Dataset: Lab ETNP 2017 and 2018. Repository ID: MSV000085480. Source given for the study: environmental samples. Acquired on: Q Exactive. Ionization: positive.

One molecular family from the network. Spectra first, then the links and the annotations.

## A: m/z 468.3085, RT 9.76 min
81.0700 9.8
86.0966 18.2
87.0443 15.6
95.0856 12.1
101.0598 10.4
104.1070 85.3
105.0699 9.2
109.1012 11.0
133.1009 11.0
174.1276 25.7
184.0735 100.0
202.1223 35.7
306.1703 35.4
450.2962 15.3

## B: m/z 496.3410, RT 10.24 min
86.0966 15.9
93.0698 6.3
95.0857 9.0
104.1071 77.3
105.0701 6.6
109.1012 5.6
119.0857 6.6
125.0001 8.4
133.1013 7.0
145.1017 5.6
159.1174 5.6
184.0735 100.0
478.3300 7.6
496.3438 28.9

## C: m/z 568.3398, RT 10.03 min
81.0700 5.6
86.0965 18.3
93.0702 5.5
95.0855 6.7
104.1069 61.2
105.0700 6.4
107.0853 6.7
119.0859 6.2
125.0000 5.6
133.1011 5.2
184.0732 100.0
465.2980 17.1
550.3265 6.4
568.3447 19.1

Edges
C vs B: delta m/z 71.9987, +C6
C vs A: delta m/z 100.0313, +C8H4

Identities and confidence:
C: LPC 22:6, C30H50NO7P, [M+H]+; lysophosphatidylcholine by its class-specific fragments.
B: [M+H]+ of LPC 16:0, C24H50NO7P (rule-based lipid annotation).
A: Level 3: LPC 14:0 | C22H46NO7P | [M+H]+. The spectrum gives chain length, not branching or attachment site.
